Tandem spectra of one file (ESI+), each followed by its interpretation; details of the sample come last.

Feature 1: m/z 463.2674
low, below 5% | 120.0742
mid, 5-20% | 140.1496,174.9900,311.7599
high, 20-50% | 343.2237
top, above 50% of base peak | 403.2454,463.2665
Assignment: Ion formula C24H40NaO7+; adduct and structure open. Confidence 0.90. RT 6.4 min.
Chance of each structure for C24H40O7 [M+Na]+: klysimplexin G, CC(=O)OC1(C)CCC(O)C(C)(O)CC2OC1C1C(C(C)C)CCC(C)(OC(C)=O)C21 (25%); CC(=O)OC1CC(C)C2C3CC(C)(O)C(O)CCC(C)(OC(C)=O)C(O3)C2C1C(C)C (in silico) (3%); CC(=O)OC1(C)CCC(O)C(C)CC2OC1C1C(C(C)C)C(O)CC(C)(OC(C)=O)C21 (in silico) (3%); other (69%)

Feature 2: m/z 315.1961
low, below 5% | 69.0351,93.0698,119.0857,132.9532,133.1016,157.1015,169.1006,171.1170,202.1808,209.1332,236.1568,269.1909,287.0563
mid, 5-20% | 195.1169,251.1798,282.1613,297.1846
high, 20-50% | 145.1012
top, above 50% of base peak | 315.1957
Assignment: Ion formula C20H27O3+; adduct and structure open. Confidence 1.00. RT 5.5 min.

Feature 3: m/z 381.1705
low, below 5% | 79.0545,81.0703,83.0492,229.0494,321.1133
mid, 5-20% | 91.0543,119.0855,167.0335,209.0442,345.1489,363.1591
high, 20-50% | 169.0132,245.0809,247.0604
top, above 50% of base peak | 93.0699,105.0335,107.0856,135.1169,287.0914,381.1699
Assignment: Ion formula C23H25O5+; adduct and structure open. Confidence 0.97. RT 6.9 min.

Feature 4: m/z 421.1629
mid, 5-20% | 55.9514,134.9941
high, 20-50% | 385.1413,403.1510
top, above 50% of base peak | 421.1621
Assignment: Ion formula C23H26NaO6+; adduct and structure open. Confidence 0.91. RT 6.4 min.

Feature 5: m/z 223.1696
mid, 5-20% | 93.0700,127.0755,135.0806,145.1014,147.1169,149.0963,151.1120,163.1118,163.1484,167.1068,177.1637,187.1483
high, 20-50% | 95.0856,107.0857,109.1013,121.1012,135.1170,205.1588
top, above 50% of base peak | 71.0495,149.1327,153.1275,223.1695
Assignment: Ion formula C14H23O2+; adduct and structure open. Confidence 1.00. RT 7.1 min.

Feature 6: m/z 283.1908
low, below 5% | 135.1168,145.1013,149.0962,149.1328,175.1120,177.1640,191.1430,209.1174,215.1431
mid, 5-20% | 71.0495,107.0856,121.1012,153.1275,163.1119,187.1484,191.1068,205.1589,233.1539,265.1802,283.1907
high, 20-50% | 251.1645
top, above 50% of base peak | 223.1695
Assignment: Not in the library, but it fragments like 3-[4-methyl-1-(2-methylpropanoyl)-3-oxocyclohexyl]butanoic acid (CC(C)C(=O)C1(C(C)CC(=O)O)CCC(C)C(=O)C1) offset by +14.0157 = +CH2. Ion C16H27O4+, neutral C16H26O4. Suggests one more CH2 (methylated form or homolog). The scaffold is a hypothesis. RT 7.1 min.

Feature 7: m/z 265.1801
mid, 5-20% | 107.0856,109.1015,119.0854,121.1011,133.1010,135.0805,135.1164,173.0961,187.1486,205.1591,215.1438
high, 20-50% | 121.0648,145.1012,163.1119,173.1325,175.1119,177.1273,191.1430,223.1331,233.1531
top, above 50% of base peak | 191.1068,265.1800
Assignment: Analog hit: 3-[4-methyl-1-(2-methylpropanoyl)-3-oxocyclohexyl]butanoic acid | CC(C)C(=O)C1(C(C)CC(=O)O)CCC(C)C(=O)C1 | [M+H-H2O]+ | delta +14.0157 | +CH2. Ion formula C16H25O3+. Reads as one more CH2 (methylated form or homolog). The link is tentative. RT 7.1 min.

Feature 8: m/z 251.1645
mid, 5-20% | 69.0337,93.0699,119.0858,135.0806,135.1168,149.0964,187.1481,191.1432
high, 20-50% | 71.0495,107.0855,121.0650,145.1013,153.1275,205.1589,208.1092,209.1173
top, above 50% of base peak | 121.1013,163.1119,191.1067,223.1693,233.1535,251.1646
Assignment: Ion formula C15H23O3+; adduct and structure open. Likely class: Prenol lipids. Confidence 1.00. Co-elutes with scan 6, which gives this ion as a fragment: possibly formed in the source. RT 7.1 min.

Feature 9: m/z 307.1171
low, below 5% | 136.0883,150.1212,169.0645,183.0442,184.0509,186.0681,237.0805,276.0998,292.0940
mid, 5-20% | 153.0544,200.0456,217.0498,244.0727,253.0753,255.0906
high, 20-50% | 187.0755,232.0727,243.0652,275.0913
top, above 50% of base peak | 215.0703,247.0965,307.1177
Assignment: C16H19O6+; most likely C16H18O6 as [M+H]+. No structure assigned. Confidence 0.97. RT 4.2 min.
Chance of each structure for C16H18O6 [M+H]+: COc1cc(-c2cc(OC)c(O)c(OC)c2)cc(OC)c1O (29%); COc1cc(-c2cc(O)c(OC)c(OC)c2)cc(O)c1OC (11%); 4-(4-hydroxy-2,5-dimethoxyphenyl)-2,5-dimethoxyphenol, COc1cc(-c2cc(OC)c(O)cc2OC)c(OC)cc1O (7%); other (53%)

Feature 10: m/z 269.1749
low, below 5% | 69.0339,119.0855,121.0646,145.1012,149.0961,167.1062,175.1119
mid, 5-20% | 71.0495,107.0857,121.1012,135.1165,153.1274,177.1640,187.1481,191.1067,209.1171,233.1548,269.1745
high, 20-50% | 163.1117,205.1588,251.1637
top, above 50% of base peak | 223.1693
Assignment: C15H25O4+; most likely C15H24O4 as [M+H]+. No structure assigned. Likely class: Prenol lipids. Confidence 0.91. RT 4.3 min.
Chance of each structure for C15H24O4 [M+H]+: CC(C)C(=O)C1(C(C)CC(=O)O)CCC(C)C(=O)C1 (30%); Calamusin D, CC1CC(=O)C(O)(C(C)C)C12CCC(C)(O)C(=O)C2 (6%); CC(C)C1C(=O)C2C(C)C1(CC(=O)O)CCC2(C)O (4%); other (60%)

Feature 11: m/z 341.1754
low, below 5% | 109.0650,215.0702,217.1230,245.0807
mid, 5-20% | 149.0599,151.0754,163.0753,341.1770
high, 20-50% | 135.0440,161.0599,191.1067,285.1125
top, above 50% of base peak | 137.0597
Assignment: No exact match. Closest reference: Preglabridin, CC(C)=CCc1c(O)ccc2c1OCC(c1ccc(O)cc1O)C2 ([M+H]+ 327.1591), shifted by +14.0157 (+CH2). Ion C21H25O4+, neutral C21H24O4. Treat the relationship as a lead only. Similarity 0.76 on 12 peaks. RT 7.0 min.

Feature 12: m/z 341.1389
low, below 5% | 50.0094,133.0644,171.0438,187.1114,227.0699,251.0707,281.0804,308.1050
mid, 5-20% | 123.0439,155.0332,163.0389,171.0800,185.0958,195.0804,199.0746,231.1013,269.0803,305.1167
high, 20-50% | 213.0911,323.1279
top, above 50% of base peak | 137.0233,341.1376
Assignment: Ion formula C20H21O5+; adduct and structure open. Confidence 1.00. RT 5.4 min.

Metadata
Acquired on: Q Exactive
Study design: A library of natural product samples arranged in multi-well plates was profiled by LC-MS/MS in positive mode on a Q Exactive for GNPS spectral library building. No treatment comparison is designed.
Preparation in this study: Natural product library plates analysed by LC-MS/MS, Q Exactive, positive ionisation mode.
Sample metadata: material: natural product library plate; method: Q Exactive, positive mode
Data set: NIH NPAC ACONN Natural Products - Q-Exactive - Positive
